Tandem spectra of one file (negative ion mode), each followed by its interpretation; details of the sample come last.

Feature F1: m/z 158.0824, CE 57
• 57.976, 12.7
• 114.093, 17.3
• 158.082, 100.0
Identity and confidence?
Likely formula C7H13NO3 ([M-H]-, ion C7H12NO3-). Confidence 0.98. It comes off at 5.9 min.
Structure candidates for C7H13NO3 [M-H]-, most likely first: 3-amino-5-methyl-2-oxohexanoic acid, CC(C)CC(N)C(=O)C(=O)O: 9% | 2-(2-methylbutylamino)-2-oxoacetic acid, CCC(C)CNC(=O)C(=O)O: 8% | 2-(2,2-dimethylpropanoylamino)acetic acid, CC(C)(C)C(=O)NCC(=O)O: 6% | something else: 77%

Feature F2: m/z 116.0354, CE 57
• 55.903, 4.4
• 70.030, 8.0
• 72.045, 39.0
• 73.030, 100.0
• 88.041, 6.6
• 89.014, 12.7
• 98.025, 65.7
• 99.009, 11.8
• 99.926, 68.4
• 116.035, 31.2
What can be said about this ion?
Composition C4H6NO3-; not identified further. Confidence 1.00. It comes off at 6.0 min.

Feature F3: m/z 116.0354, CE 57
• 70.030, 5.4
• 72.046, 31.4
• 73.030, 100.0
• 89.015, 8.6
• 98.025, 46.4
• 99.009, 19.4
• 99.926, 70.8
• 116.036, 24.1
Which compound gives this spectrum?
Peaks explained: 99.009 C4H3O3-, 98.025 C4H4NO2-, 73.030 C3H5O2-, 72.046 C3H6NO-, 70.030 C3H4NO-. Composition C4H6NO3-; not identified further. Confidence 1.00. It comes off at 6.1 min.

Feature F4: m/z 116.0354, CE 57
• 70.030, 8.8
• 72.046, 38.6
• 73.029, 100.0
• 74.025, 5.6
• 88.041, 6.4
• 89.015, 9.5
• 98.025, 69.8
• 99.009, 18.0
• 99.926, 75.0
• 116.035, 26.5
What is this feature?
Fragment formulas: 98.025 C4H4NO2-, 73.029 C3H5O2-. Composition C4H6NO3-; not identified further. Confidence 1.00. It comes off at 6.2 min.

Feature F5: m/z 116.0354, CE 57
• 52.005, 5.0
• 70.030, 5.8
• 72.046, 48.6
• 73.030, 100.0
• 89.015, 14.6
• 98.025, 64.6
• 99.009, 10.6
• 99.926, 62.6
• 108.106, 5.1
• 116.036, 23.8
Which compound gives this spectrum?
Fragment formulas: 98.025 C4H4NO2-, 73.030 C3H5O2-. Composition C4H6NO3-; not identified further. Confidence 1.00. It comes off at 6.2 min.

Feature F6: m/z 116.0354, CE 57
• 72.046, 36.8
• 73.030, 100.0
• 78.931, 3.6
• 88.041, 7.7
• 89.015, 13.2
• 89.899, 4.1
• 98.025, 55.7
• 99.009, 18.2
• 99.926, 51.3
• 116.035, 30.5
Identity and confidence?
Peaks explained: 99.009 C4H3O3-, 98.025 C4H4NO2-, 88.041 C3H6NO2-, 73.030 C3H5O2-, 72.046 C3H6NO-. Composition C4H6NO3-; not identified further. Confidence 1.00. It comes off at 6.3 min.

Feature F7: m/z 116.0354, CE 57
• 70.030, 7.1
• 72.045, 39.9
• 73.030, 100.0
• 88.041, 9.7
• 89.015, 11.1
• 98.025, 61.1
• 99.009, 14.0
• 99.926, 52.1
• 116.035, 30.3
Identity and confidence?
Fragment formulas: 98.025 C4H4NO2-, 73.030 C3H5O2-. Composition C4H6NO3-; not identified further. Confidence 1.00. It comes off at 6.4 min.

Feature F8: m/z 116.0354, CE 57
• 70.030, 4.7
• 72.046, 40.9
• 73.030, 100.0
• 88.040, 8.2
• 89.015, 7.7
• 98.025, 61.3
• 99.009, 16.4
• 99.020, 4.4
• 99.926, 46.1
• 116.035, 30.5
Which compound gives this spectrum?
Fragment formulas: 98.025 C4H4NO2-, 73.030 C3H5O2-, 72.046 C3H6NO-. Composition C4H6NO3-; not identified further. Confidence 1.00. It comes off at 6.5 min.

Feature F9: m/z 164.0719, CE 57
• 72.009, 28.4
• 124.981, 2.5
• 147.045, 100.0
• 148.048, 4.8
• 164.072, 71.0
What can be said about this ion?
Fragment formulas: 147.045 C9H7O2-, 72.009 C2H2NO2-. Phenylalanine, NC(Cc1ccccc1)C(=O)O; C9H11NO2, [M-H]-. No standard was run. Likely class: Carboxylic acids and derivatives. Confidence 0.97. It comes off at 6.9 min.
Structure candidates for C9H11NO2 [M-H]-, most likely first: Phenylalanine, NC(Cc1ccccc1)C(=O)O: 97% | something else: 3%

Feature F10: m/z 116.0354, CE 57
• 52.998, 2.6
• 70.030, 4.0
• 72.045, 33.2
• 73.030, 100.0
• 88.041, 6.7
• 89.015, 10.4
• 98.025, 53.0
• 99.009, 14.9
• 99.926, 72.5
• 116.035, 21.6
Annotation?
Fragments: 99.009 C4H3O3-, 98.025 C4H4NO2-, 88.041 C3H6NO2-, 73.030 C3H5O2-, 72.045 C3H6NO-, 70.030 C3H4NO-. Composition C4H6NO3-; not identified further. Confidence 1.00. It comes off at 6.9 min.

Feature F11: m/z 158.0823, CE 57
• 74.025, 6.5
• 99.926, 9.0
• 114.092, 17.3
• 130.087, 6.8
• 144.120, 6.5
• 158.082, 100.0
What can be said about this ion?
Fragments: 130.087 C6H12NO2-, 114.092 C6H12NO-, 74.025 C2H4NO2-. Likely formula C7H13NO3 ([M-H]-, ion C7H12NO3-). Likely class: Carboxylic acids and derivatives. Confidence 0.94. It comes off at 6.9 min.
Structure candidates for C7H13NO3 [M-H]-, most likely first: 2-methylbutyrylglycine, CCC(C)C(=O)NCC(=O)O: 48% | 2-formamido-4-methylpentanoic acid, CC(C)CC(NC=O)C(=O)O: 3% | 2-formamido-3-methylpentanoic acid, CCC(C)C(NC=O)C(=O)O: 3% | something else: 46%

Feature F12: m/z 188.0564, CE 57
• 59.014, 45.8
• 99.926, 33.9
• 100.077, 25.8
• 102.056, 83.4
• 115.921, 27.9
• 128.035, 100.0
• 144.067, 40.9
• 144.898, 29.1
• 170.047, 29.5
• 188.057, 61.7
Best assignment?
The precursor loses C2H4O2 (acetic acid) to 128.035. Level 3: C7H11NO5 | [M-H]- | N-acetyl-dl-glutamic acid or isomer | CC(=O)NC(CCC(=O)O)C(=O)O. It comes off at 7.6 min.

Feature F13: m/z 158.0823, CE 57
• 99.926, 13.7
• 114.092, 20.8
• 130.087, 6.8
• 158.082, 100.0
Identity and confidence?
Fragments: 130.087 C6H12NO2-, 114.092 C6H12NO-. Likely formula C7H13NO3 ([M-H]-, ion C7H12NO3-). Confidence 0.99. It comes off at 7.7 min.
Structure candidates for C7H13NO3 [M-H]-, most likely first: 3-amino-5-methyl-2-oxohexanoic acid, CC(C)CC(N)C(=O)C(=O)O: 9% | 2-formamido-4-methylpentanoic acid, CC(C)CC(NC=O)C(=O)O: 9% | 2-formamido-3-methylpentanoic acid, CCC(C)C(NC=O)C(=O)O: 6% | 3-amino-4-methyl-2-oxohexanoic acid, CCC(C)C(N)C(=O)C(=O)O: 5% | 2-(2-methylbutylamino)-2-oxoacetic acid, CCC(C)CNC(=O)C(=O)O: 5% | something else: 66%

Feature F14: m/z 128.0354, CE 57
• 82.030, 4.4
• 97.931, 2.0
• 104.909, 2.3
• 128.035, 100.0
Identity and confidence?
Composition C5H6NO3-; not identified further. Confidence 1.00. It comes off at 7.7 min.

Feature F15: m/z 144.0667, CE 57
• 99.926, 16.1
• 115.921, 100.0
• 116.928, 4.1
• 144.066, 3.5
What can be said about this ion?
Not annotated. It comes off at 7.8 min.

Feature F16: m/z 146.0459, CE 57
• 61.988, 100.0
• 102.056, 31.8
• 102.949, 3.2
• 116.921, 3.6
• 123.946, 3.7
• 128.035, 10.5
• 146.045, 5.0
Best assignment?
Assigned ions: 128.035 C5H6NO3-, 102.056 C4H8NO2-. Composition C5H8NO4-; not identified further. Likely class: Carboxylic acids and derivatives. Confidence 1.00. It comes off at 8.7 min.

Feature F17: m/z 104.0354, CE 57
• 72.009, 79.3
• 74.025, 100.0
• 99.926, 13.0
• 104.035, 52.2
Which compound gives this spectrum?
SERINE, NC(CO)C(=O)O; C3H7NO3, [M-H]-. No standard was run. Confidence 0.92. It comes off at 8.7 min.
Structure candidates for C3H7NO3 [M-H]-, most likely first: SERINE, NC(CO)C(=O)O: 92% | something else: 8%

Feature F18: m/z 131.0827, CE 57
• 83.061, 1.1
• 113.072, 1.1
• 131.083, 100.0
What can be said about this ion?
Peaks explained: 113.072 C5H9N2O-, 83.061 C4H7N2-. Composition C5H11N2O2-; not identified further. Likely class: Carboxylic acids and derivatives. May be an in-source fragment. Confidence 1.00. It comes off at 8.7 min.

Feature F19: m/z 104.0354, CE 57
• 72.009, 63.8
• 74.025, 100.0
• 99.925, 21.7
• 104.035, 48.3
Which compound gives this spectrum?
Main product ions: 74.025 C2H4NO2-, 72.009 C2H2NO2-. SERINE, NC(CO)C(=O)O; C3H7NO3, [M-H]-. No standard was run. Likely class: Carboxylic acids and derivatives. Confidence 0.92. It comes off at 8.8 min.
Structure candidates for C3H7NO3 [M-H]-, most likely first: SERINE, NC(CO)C(=O)O: 92% | something else: 8%

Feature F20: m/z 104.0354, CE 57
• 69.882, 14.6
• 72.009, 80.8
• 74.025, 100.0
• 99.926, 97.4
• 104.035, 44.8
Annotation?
Assigned ions: 74.025 C2H4NO2-, 72.009 C2H2NO2-. SERINE, NC(CO)C(=O)O; C3H7NO3, [M-H]-. No standard was run. Likely class: Carboxylic acids and derivatives. Confidence 0.92. It comes off at 8.9 min.
Structure candidates for C3H7NO3 [M-H]-, most likely first: SERINE, NC(CO)C(=O)O: 92% | something else: 8%

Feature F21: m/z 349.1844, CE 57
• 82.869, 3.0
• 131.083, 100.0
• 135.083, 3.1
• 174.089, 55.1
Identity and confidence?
Composition C12H25N6O6-; not identified further. Likely class: Carboxylic acids and derivatives. This ion alone may not settle the call. Confidence 0.96. It comes off at 8.9 min.

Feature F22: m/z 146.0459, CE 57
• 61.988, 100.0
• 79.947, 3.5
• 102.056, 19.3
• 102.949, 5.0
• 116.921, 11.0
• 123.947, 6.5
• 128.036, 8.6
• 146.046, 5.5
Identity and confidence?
Fragment formulas: 128.036 C5H6NO3-, 102.056 C4H8NO2-. Composition C5H8NO4-; not identified further. Likely class: Carboxylic acids and derivatives. Confidence 1.00. It comes off at 8.9 min.

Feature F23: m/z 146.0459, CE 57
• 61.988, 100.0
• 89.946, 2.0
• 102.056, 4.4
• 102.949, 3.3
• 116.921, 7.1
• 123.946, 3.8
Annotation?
Composition C5H8NO4-; not identified further. Likely class: Carboxylic acids and derivatives. Confidence 1.00. It comes off at 9.0 min.

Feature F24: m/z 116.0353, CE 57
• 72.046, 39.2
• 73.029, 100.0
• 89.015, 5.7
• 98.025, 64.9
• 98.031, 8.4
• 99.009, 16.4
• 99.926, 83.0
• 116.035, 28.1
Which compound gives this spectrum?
Assigned ions: 98.025 C4H4NO2-, 73.029 C3H5O2-. Composition C4H6NO3-; not identified further. Confidence 1.00. It comes off at 9.2 min.

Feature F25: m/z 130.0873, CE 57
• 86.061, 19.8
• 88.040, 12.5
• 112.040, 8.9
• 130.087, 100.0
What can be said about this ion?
Fragments: 88.040 C3H6NO2-, 86.061 C4H8NO-. Likely formula C6H13NO2 ([M-H]-, ion C6H12NO2-). Likely class: Carboxylic acids and derivatives. Confidence 0.97. It comes off at 9.3 min.
Structure candidates for C6H13NO2 [M-H]-, most likely first: Leucine, CC(C)CC(N)C(=O)O: 14% | something else: 86%

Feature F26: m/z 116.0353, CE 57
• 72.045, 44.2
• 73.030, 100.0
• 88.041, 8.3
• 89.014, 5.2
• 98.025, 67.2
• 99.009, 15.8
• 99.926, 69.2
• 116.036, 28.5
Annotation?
Fragments: 99.009 C4H3O3-, 98.025 C4H4NO2-, 73.030 C3H5O2-, 72.045 C3H6NO-. Composition C4H6NO3-; not identified further. Confidence 1.00. It comes off at 9.3 min.

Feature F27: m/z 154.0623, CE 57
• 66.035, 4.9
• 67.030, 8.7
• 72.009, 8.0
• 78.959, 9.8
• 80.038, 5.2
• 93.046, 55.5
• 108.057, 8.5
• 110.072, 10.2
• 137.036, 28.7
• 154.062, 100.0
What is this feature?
Losses: H3N (ammonia) to 137.036, CO2 (carbon dioxide) to 110.072. C6H9N3O2, seen as [M-H]-. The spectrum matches histidine, NC(Cc1cnc[nH]1)C(=O)O (MSI level 2). It comes off at 9.3 min.

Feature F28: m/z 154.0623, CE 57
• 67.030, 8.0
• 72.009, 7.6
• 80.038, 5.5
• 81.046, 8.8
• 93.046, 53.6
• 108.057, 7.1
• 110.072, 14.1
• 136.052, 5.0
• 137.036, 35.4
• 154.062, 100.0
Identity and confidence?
Peaks explained: 137.036 C6H5N2O2-, 110.072 C5H8N3-, 93.046 C5H5N2-. [M-H]- of histidine (C6H9N3O2); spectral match. NC(Cc1cnc[nH]1)C(=O)O. It comes off at 9.4 min.

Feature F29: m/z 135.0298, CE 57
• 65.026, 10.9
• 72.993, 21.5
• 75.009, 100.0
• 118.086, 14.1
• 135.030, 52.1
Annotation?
Peaks explained: 75.009 C2H3O3-, 72.993 C2HO3-. Composition C4H7O5-; not identified further. Confidence 1.00. It comes off at 9.4 min.

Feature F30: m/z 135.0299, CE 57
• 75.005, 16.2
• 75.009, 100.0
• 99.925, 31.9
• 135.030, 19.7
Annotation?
Composition C4H7O5-; not identified further. Confidence 0.99. It comes off at 9.5 min.

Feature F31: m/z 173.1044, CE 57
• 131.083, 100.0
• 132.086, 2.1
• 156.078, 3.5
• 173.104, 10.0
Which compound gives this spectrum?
Arginine, NC(N)=NCCCC(N)C(=O)O; C6H14N4O2, [M-H]-. No standard was run. Confidence 0.92. It comes off at 9.5 min.
Structure candidates for C6H14N4O2 [M-H]-, most likely first: Arginine, NC(N)=NCCCC(N)C(=O)O: 92% | something else: 8%

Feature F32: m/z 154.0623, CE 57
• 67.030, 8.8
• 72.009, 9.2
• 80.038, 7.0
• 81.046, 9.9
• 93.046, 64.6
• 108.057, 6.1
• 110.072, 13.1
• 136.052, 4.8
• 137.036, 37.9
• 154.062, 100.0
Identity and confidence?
Main product ions: 137.036 C6H5N2O2-, 110.072 C5H8N3-, 93.046 C5H5N2-, 81.046 C4H5N2-. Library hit: histidine; C6H9N3O2; [M-H]-; NC(Cc1cnc[nH]1)C(=O)O. It comes off at 9.5 min.

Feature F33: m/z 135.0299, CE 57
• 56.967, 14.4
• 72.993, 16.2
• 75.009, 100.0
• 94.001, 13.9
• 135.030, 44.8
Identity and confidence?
Fragment formulas: 75.009 C2H3O3-, 72.993 C2HO3-. Composition C4H7O5-; not identified further. Likely class: Organooxygen compounds. Confidence 1.00. It comes off at 9.6 min.

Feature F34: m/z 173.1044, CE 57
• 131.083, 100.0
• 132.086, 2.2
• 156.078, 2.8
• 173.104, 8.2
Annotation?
Likely formula C6H14N4O2 ([M-H]-, ion C6H13N4O2-). Confidence 1.00. It comes off at 9.6 min.
Structure candidates for C6H14N4O2 [M-H]-, most likely first: Arginine, NC(N)=NCCCC(N)C(=O)O: 45% | 3-amino-5-(diaminomethylideneamino)pentanoic acid, N=C(N)NCCC(N)CC(=O)O: 4% | 2-amino-4-[carbamimidoyl(methyl)amino]butanoic acid, CN(CCC(N)C(=O)O)C(=N)N: 3% | something else: 48%

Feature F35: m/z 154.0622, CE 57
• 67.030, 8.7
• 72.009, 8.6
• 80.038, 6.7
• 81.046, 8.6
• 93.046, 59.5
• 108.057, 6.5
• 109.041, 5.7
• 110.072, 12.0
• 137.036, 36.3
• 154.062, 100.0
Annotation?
Peaks explained: 137.036 C6H5N2O2-, 110.072 C5H8N3-, 93.046 C5H5N2-, 81.046 C4H5N2-, 72.009 C2H2NO2-, 67.030 C3H3N2-. Level 2: histidine | C6H9N3O2 | [M-H]- | NC(Cc1cnc[nH]1)C(=O)O. Belongs to Organic acids and derivatives > Carboxylic acids and derivatives. It comes off at 9.6 min.

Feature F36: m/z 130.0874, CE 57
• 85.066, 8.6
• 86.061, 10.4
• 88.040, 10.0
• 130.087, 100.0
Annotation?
Fragments: 88.040 C3H6NO2-, 86.061 C4H8NO-, 85.066 C5H9O-. Likely formula C6H13NO2 ([M-H]-, ion C6H12NO2-). Likely class: Carboxylic acids and derivatives. Confidence 0.98. It comes off at 9.7 min.
Structure candidates for C6H13NO2 [M-H]-, most likely first: Leucine, CC(C)CC(N)C(=O)O: 17% | something else: 83%

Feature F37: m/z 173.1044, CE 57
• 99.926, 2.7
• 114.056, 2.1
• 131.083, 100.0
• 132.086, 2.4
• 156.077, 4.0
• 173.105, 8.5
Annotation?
Main product ions: 156.077 C6H10N3O2-, 131.083 C5H11N2O2-. Likely formula C6H14N4O2 ([M-H]-, ion C6H13N4O2-). Likely class: Carboxylic acids and derivatives. Confidence 1.00. It comes off at 9.7 min.
Structure candidates for C6H14N4O2 [M-H]-, most likely first: Arginine, NC(N)=NCCCC(N)C(=O)O: 45% | 3-amino-5-(diaminomethylideneamino)pentanoic acid, N=C(N)NCCC(N)CC(=O)O: 4% | 2-amino-4-[carbamimidoyl(methyl)amino]butanoic acid, CN(CCC(N)C(=O)O)C(=N)N: 3% | something else: 48%

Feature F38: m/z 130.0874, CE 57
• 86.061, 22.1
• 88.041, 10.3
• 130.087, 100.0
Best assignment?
Main product ions: 88.041 C3H6NO2-, 86.061 C4H8NO-. Likely formula C6H13NO2 ([M-H]-, ion C6H12NO2-). Likely class: Carboxylic acids and derivatives. Confidence 0.98. It comes off at 9.8 min.

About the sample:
Source given for the study: Eggerthella lenta
Mass spectrometer: Thermo Q Exactive HF hybrid Orbitrap
Sample: material: Bacterial culture supernatant; time: 56; sample: R_2243_TP4i_3; arg group: R; chromatography: HILIC; ACQUITY UPLC BEH Amide (150 x 2.1mm,1.7um)
Study: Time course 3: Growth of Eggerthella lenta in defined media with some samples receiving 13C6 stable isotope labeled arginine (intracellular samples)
